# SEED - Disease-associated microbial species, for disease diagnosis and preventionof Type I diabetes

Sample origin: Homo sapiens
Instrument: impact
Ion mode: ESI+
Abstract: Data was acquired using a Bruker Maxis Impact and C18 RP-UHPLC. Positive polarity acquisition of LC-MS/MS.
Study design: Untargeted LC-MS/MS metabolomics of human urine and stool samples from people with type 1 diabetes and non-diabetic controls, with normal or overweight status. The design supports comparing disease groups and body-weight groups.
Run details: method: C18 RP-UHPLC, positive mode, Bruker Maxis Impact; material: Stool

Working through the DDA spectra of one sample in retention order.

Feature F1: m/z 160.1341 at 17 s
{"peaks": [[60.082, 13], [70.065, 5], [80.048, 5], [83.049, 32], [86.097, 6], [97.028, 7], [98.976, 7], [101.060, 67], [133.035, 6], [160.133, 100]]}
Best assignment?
Composition C8H18NO2+; not identified further. Confidence 1.00.
Peaks:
- m/z 60.082 C3H10N+ loss of C5H8O2
- m/z 70.065 C4H8N+ loss of C4H10O2
- m/z 80.048 C5H6N+ loss of C3H12O2
- m/z 83.049 C5H7O+ loss of C3H11NO
- m/z 86.097 C5H12N+ loss of C3H6O2
- m/z 101.060 C5H9O2+ loss of C3H9N
- m/z 160.133 C8H18NO2+ precursor

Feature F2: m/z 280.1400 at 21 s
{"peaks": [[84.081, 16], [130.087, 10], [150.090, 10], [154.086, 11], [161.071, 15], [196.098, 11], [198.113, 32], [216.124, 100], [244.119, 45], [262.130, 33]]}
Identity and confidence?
Level 3: related to the [M+H]+ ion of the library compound, CC(C)(C)C(N)C(=O)OCC(=O)C(O)C(O)C(O)CO, with -CH2 (-14.0157 Da). 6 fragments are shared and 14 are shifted. Ion C11H22NO7+, neutral C11H21NO7. Treat the relationship as a lead only.
Peaks:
- m/z 84.081 C5H10N+ loss of C6H12O7
- m/z 130.087 C6H12NO2+ loss of C5H10O5
- m/z 150.090 C9H12NO+ loss of C2H10O6
- m/z 154.086 C8H12NO2+ loss of C3H10O5
- m/z 196.098 C10H14NO3+ loss of CH8O4
- m/z 198.113 C10H16NO3+ loss of CH6O4
- m/z 216.124 C10H18NO4+ loss of CH2O2 + H2O
- m/z 244.119 C11H18NO5+ loss of 2 H2O
- m/z 262.130 C11H20NO6+ loss of H2O

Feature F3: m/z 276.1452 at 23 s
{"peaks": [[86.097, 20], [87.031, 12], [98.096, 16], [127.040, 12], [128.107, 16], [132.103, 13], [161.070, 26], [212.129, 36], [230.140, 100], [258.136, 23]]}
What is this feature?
Composition C12H22NO6+; not identified further. Class: Carboxylic acids and derivatives. Confidence 1.00.
Peaks:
- m/z 86.097 C5H12N+ loss of C7H10O6
- m/z 98.096 C6H12N+ loss of C6H10O6
- m/z 127.040 C6H7O3+ loss of C6H15NO3
- m/z 128.107 C7H14NO+ loss of C5H8O5
- m/z 132.103 C6H14NO2+ loss of C6H8O4
- m/z 212.129 C11H18NO3+ loss of CH2O2 + H2O
- m/z 230.140 C11H20NO4+ loss of CH2O2
- m/z 258.136 C12H20NO5+ loss of H2O
Ranked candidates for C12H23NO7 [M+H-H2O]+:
- CC(C)CC(NCC(=O)C(O)C(O)C(O)CO)C(=O)O: 18%
- CC(C)CC(NC(C=O)C(O)C(O)C(O)CO)C(=O)O: 16%
- not listed: 66%

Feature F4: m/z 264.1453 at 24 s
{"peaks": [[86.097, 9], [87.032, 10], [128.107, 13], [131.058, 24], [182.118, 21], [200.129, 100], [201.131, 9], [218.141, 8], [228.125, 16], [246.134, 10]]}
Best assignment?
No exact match. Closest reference: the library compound, CC(C)(C)C(N)C(=O)OCC(=O)C(O)C(O)C(O)CO ([M+H]+ 294.1547), shifted by -30.0106 (-CH2O). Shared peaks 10, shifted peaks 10. So [M+H]+ of C11H21NO6. The scaffold is a hypothesis.
Peaks:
- m/z 86.097 C5H12N+ loss of C6H10O6
- m/z 128.107 C7H14NO+ loss of C4H8O5
- m/z 182.118 C10H16NO2+ loss of CH6O4
- m/z 200.129 C10H18NO3+ loss of CH2O2 + H2O
- m/z 218.141 C10H20NO4+ loss of CH2O2
- m/z 228.125 C11H18NO4+ loss of 2 H2O
- m/z 246.134 C11H20NO5+ loss of H2O

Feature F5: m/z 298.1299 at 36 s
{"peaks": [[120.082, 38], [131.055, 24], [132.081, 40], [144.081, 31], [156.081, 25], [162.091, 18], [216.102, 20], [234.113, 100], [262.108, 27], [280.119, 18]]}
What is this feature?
Ion C14H20NO6+, likely [M+H]+ of C14H19NO6; structure open. Confidence 0.97.
Peaks:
- m/z 120.082 C8H10N+ loss of C6H10O6
- m/z 132.081 C9H10N+ loss of C5H10O6
- m/z 144.081 C10H10N+ loss of C4H10O6
- m/z 156.081 C11H10N+ loss of C3H10O6
- m/z 162.091 C10H12NO+ loss of C4H8O5
- m/z 216.102 C13H14NO2+ loss of CH6O4
- m/z 234.113 C13H16NO3+ loss of CH2O2 + H2O
- m/z 262.108 C14H16NO4+ loss of 2 H2O
- m/z 280.119 C14H18NO5+ loss of H2O
Ranked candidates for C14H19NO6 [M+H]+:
- O=C(O)C(Cc1ccccc1)NCC1(O)OCC(O)C1O: 28%
- O=CC(NC(Cc1ccccc1)C(=O)O)C(O)C(O)CO (in silico): 5%
- O=C(O)C(Cc1ccccc1)N=CC(O)C(O)C(O)CO (in silico): 3%
- not listed: 64%

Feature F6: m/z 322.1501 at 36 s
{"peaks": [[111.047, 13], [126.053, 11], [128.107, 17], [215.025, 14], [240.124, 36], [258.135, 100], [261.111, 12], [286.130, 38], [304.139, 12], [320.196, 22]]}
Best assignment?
Composition C13H24NO8+; not identified further. Confidence 0.96.
Peaks:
- m/z 128.107 C7H14NO+ loss of C6H10O7
- m/z 240.124 C12H18NO4+ loss of CH6O4
- m/z 258.135 C12H20NO5+ loss of CH2O2 + H2O
- m/z 286.130 C13H20NO6+ loss of 2 H2O
- m/z 304.139 C13H22NO7+ loss of H2O

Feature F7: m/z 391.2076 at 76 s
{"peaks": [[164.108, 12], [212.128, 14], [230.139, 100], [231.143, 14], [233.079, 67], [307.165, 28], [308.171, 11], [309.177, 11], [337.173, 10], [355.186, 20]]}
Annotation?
Ion C17H31N2O8+, likely [M+H]+ of C17H30N2O8; structure open. Class: Carboxylic acids and derivatives. Confidence 0.96.
Peaks:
- m/z 164.108 C10H14NO+
- m/z 212.128 C11H18NO3+ loss of C6H13NO5
- m/z 230.139 C11H20NO4+ loss of C6H11NO4
- m/z 233.079 C8H13N2O6+ loss of C9H18O2
- m/z 307.165 C16H23N2O4+ loss of CH8O4
- m/z 355.186 C17H27N2O6+ loss of 2 H2O
Ranked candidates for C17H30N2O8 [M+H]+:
- CC(C)CC(NCC(=O)C(O)C(O)C(O)CO)C(=O)N1CCCC1C(=O)O (in silico): 16%
- not listed: 84%

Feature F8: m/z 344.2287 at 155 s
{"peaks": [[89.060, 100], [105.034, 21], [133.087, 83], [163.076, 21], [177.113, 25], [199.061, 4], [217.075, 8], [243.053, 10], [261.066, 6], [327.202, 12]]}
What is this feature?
Best structure, with high confidence: heptaethylene glycol, OCCOCCOCCOCCOCCOCCOCCO (C14H30O8, [M+NH4]+). Class: Organooxygen compounds. Confidence 0.92.
Peaks:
- m/z 89.060 C4H9O2+ from *CCOCCO
- m/z 105.034 C7H5O+
- m/z 133.087 C6H13O3+ from *CCOCCOCCO
- m/z 163.076 C10H11O2+ loss of C4H23NO6
- m/z 177.113 C8H17O4+ from *CCOCCOCCOCCO
- m/z 327.202 C14H31O8+ loss of NH3
Ranked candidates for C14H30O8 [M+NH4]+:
- heptaethylene glycol, OCCOCCOCCOCCOCCOCCOCCO: 92%
- not listed: 8%

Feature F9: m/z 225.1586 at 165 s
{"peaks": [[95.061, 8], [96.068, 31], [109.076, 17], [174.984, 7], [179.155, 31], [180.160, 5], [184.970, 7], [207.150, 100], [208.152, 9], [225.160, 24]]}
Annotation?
Ion C12H21N2O2+, likely [M+H]+ of C12H20N2O2; structure open. Class: Fatty Acyls. Confidence 0.98.
Peaks:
- m/z 95.061 C5H7N2+ loss of C7H14O2
- m/z 109.076 C6H9N2+ loss of C6H12O2
- m/z 179.155 C11H19N2+ loss of CH2O2
- m/z 207.150 C12H19N2O+ loss of H2O
- m/z 225.160 C12H21N2O2+ precursor
Ranked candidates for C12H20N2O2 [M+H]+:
- 8-(1-methylimidazol-2-yl)octanoic acid, Cn1ccnc1CCCCCCCC(=O)O: 50%
- not listed: 50%

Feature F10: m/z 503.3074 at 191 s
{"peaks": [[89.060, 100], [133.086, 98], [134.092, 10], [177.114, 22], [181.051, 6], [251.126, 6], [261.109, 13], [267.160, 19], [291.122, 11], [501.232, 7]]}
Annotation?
C22H46O12, [M+H]+: undecaethylene glycol or an isomer (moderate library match). C(COCCOCCOCCOCCOCCO)OCCOCCOCCOCCOCCO. (Organooxygen compounds).
Peaks:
- m/z 89.060 C4H9O2+
- m/z 133.086 C6H13O3+
- m/z 177.114 C8H17O4+

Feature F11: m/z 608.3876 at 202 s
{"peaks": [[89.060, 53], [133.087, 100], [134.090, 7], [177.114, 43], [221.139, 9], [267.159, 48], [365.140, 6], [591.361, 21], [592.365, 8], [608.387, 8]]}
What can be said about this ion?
Level 3: C26H54O14 | [M+NH4]+ | HO-PEG13-OH or isomer | OCCOCCOCCOCCOCCOCCOCCOCCOCCOCCOCCOCCOCCO.
Peaks:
- m/z 89.060 C4H9O2+
- m/z 133.087 C6H13O3+
- m/z 177.114 C8H17O4+
- m/z 221.139 C10H21O5+
- m/z 608.387 C26H58NO14+ precursor

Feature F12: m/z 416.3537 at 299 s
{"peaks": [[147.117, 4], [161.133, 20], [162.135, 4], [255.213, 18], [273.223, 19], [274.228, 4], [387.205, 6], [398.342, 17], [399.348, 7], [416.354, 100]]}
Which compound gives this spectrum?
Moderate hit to Tomatidine, CC1CCC2(NC1)OC1CC3C4CCC5CC(O)CCC5(C)C4CCC3(C)C1C2C; C27H45NO2 as [M+H]+. The formula is firmer than the structure. Compound class: Lipids and lipid-like molecules / Steroids and steroid derivatives.
Peaks:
- m/z 147.117 C11H15+
- m/z 161.133 C12H17+
- m/z 255.213 C19H27+ loss of C8H19NO2
- m/z 273.223 C19H29O+ loss of C8H17NO
- m/z 398.342 C27H44NO+ loss of H2O
- m/z 416.354 C27H46NO2+ precursor

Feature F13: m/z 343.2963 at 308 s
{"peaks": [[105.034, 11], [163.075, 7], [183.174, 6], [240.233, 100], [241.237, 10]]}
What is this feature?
Composition C19H39N2O3+; not identified further. Class: Carboxylic acids and derivatives. Confidence 1.00.
Peaks:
- m/z 105.034 C7H5O+
- m/z 163.075 C10H11O2+ loss of C9H28N2O
- m/z 183.174 C12H23O+ loss of C7H16N2O2
- m/z 240.233 C15H30NO+ loss of C4H9NO2

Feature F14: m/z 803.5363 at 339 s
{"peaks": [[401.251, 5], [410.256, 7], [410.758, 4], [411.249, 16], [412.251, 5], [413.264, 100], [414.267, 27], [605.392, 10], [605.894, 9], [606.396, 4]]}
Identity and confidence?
Composition C48H76NaO8+; not identified further. Class: Steroids and steroid derivatives. Confidence 1.00.
Peaks:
- m/z 413.264 C24H38NaO4+

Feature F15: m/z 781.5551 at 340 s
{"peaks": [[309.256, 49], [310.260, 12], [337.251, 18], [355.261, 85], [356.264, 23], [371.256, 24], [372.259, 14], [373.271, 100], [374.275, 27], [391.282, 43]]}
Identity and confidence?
Composition C48H77O8+; not identified further. Class: Steroids and steroid derivatives. Confidence 1.00.
Peaks:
- m/z 309.256 C23H33+
- m/z 337.251 C24H33O+
- m/z 355.261 C24H35O2+
- m/z 371.256 C24H35O3+
- m/z 373.271 C24H37O3+
- m/z 391.282 C24H39O4+

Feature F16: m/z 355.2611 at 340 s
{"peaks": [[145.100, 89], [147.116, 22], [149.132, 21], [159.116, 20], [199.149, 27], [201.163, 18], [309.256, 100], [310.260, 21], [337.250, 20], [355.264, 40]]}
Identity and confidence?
Composition C24H35O2+; not identified further. Confidence 1.00. Possibly an in-source product of F15.
Peaks:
- m/z 145.100 C11H13+
- m/z 147.116 C11H15+
- m/z 149.132 C11H17+
- m/z 159.116 C12H15+ loss of C12H20O2
- m/z 199.149 C15H19+ loss of C9H16O2
- m/z 201.163 C15H21+ loss of C9H14O2
- m/z 309.256 C23H33+ loss of CH2O2
- m/z 337.250 C24H33O+ loss of H2O
- m/z 355.264 C24H35O2+ precursor

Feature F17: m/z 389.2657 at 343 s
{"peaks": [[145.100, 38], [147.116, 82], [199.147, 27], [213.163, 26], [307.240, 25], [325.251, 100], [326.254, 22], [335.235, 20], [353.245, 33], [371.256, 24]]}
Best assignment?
Composition C24H37O4+; not identified further. Class: Steroids and steroid derivatives. Confidence 1.00.
Peaks:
- m/z 145.100 C11H13+
- m/z 147.116 C11H15+
- m/z 199.147 C15H19+ loss of C9H18O4
- m/z 213.163 C16H21+ loss of C8H16O4
- m/z 307.240 C23H31+ loss of CH6O4
- m/z 325.251 C23H33O+ loss of CH2O2 + H2O
- m/z 335.235 C24H31O+ loss of 3 H2O
- m/z 353.245 C24H33O2+ loss of 2 H2O
- m/z 371.256 C24H35O3+ loss of H2O

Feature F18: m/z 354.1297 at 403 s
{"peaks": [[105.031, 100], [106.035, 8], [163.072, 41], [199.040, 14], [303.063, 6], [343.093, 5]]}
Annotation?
Composition C18H21NNaO5+; not identified further. Another ion of the same compound would help confirm this. Confidence 0.91.
Peaks:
- m/z 105.031 C5H6NaO+
- m/z 163.072 C8H12NaO2+ loss of C10H9NO3
- m/z 199.040 C12H7O3+ loss of C6H14NNaO2
